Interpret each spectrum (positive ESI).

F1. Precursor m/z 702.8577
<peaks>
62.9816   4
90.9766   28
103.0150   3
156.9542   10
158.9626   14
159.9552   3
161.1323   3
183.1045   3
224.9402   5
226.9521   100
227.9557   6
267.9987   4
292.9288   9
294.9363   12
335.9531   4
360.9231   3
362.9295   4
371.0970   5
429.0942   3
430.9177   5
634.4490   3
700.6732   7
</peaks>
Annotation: Unassigned. It comes off at 1316 s.

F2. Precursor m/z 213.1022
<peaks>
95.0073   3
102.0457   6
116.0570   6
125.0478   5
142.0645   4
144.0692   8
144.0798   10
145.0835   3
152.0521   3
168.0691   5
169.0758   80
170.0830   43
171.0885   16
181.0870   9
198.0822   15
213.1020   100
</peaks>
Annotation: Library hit: Harmine; C13H12N2O; [M+H]+; COc1ccc2c(c1)[nH]c1c(C)nccc12. Compound class: Harmala alkaloids. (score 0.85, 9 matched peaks). It comes off at 1321 s.
Fragment ions: 142.0645: C10H8N+ (C3H5NO lost); 169.0758: C11H9N2+ (C2H4O lost); 170.0830: C11H10N2+•; 213.1020: precursor

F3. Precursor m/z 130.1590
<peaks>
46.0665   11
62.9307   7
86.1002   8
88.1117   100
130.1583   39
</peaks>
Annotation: The ion is C8H20N+. Class: Organonitrogen compounds. It comes off at 1328 s.
Fragment ions: 88.1117: C5H14N+ (C3H6 lost); 130.1583: precursor

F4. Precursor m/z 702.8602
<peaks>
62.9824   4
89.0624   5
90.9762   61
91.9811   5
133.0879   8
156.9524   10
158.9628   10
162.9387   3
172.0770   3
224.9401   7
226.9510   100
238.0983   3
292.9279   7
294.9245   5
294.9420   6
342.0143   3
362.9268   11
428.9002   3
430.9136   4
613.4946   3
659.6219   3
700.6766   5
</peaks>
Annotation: Not annotated. It comes off at 1329 s.

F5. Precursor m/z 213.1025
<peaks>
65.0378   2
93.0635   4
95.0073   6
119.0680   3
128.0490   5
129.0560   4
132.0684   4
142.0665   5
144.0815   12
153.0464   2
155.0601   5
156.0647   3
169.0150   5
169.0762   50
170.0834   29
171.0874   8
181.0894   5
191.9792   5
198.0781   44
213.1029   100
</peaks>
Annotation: Tentative: Harmine (C13H12N2O, [M+H]+), n1ccc2c([nH]c3cc(OC)ccc32)c1C, or a close isomer. Compound class: Alkaloids and derivatives / Harmala alkaloids. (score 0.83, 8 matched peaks). It comes off at 1335 s.
Fragment ions: 128.0490: C9H6N+ (C4H7NO lost); 144.0815: C10H10N+ (C3H3NO lost); 155.0601: C10H7N2+ (C3H6O lost); 169.0762: C11H9N2+ (C2H4O lost); 170.0834: C11H10N2+•; 198.0781: C12H10N2O+•; 213.1029: precursor

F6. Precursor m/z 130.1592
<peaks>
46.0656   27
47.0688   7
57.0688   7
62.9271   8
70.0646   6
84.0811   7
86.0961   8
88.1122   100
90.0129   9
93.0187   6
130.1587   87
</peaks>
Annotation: The ion is C8H20N+. Class: Organonitrogen compounds. It comes off at 1337 s.
Fragment ions: 46.0656: C2H8N+ (C6H12 lost); 86.0961: C5H12N+ (C3H8 lost); 88.1122: C5H14N+ (C3H6 lost); 130.1587: precursor

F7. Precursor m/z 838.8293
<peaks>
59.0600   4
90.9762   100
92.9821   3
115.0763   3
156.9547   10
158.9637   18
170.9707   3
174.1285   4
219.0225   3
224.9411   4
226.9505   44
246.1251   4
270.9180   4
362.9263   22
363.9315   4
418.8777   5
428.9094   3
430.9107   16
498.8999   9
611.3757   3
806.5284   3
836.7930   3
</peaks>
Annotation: Unassigned. It comes off at 1337 s.

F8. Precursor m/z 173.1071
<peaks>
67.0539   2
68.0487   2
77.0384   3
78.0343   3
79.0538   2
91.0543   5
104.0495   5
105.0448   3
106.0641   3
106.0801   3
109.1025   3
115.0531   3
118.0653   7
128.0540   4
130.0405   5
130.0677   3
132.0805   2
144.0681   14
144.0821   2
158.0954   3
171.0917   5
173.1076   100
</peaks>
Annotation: The ion is C11H13N2+. It comes off at 1339 s.
Fragment ions: 67.0539: C5H7+; 68.0487: C4H6N+; 77.0384: C6H5+ (C5H8N2 lost); 78.0343: C5H4N+ (C6H9N lost); 79.0538: C6H7+ (C5H6N2 lost); 91.0543: C7H7+ (C4H6N2 lost); 104.0495: C7H6N+ (C4H7N lost); 105.0448: C6H5N2+ (C5H8 lost); 118.0653: C8H8N+ (C3H5N lost); 132.0805: C9H10N+ (C2H3N lost); 144.0681: C9H8N2+•; 173.1076: precursor

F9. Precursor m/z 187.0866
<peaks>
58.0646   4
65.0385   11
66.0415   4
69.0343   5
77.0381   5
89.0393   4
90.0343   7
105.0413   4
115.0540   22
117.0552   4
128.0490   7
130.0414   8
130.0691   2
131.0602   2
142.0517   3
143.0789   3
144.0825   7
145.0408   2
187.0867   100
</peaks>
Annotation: C11H11N2O+; most likely C11H10N2O as [M+H]+. No structure assigned. It comes off at 1341 s.
Fragment ions: 65.0385: C5H5+; 69.0343: C4H5O+; 77.0381: C6H5+; 89.0393: C7H5+ (C4H6N2O lost); 90.0343: C6H4N+ (C5H7NO lost); 115.0540: C9H7+ (C2H4N2O lost); 128.0490: C9H6N+ (C2H5NO lost); 130.0414: C9H6O+•; 131.0602: C8H7N2+ (C3H4O lost); 142.0517: C9H6N2+•; 187.0867: precursor
Structure candidates for C11H10N2O [M+H]+, most likely first: 2-methylquinoline-4-carboxamide, Cc1cc(C(N)=O)c2ccccc2n1, p=0.36; Oxonoreleagnine, OC1=NCCc2c1[nH]c1ccccc21, p=0.07; naphthalen-1-ylurea, NC(=O)Nc1cccc2ccccc12, p=0.06; none of these, p=0.51

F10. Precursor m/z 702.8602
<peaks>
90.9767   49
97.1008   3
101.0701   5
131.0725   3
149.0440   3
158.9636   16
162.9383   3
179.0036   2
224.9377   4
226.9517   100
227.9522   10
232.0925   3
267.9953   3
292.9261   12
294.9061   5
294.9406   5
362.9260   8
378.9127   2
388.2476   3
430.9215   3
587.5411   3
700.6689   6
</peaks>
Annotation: No confident match or formula. It comes off at 1342 s.

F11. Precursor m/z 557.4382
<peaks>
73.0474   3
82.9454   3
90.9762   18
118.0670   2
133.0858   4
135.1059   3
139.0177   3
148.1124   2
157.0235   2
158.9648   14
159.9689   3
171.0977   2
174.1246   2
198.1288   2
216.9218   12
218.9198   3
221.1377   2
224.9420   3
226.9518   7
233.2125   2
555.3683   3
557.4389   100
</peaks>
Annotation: Unassigned. It comes off at 1345 s.

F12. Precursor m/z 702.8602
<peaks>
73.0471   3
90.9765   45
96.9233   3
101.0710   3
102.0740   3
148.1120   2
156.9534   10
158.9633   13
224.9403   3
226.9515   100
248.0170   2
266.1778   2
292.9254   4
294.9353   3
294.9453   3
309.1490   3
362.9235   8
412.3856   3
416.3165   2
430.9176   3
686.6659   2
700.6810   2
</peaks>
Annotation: No annotation. It comes off at 1346 s.

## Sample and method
Organism: Pseudomonas aeruginosa
Mass spectrometer: timsTOF Pro
Study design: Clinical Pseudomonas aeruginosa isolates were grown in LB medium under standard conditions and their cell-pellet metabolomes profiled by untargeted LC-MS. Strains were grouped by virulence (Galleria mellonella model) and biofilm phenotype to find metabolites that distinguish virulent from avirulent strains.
Run details: extract: methanol; material: bacterial cell pellet; method: reversed-phase C18 LC-MS, ESI positive, timsTOF Pro; strain: isolate ESP088; medium: LB medium; time: grown to OD600 about 2
Dataset: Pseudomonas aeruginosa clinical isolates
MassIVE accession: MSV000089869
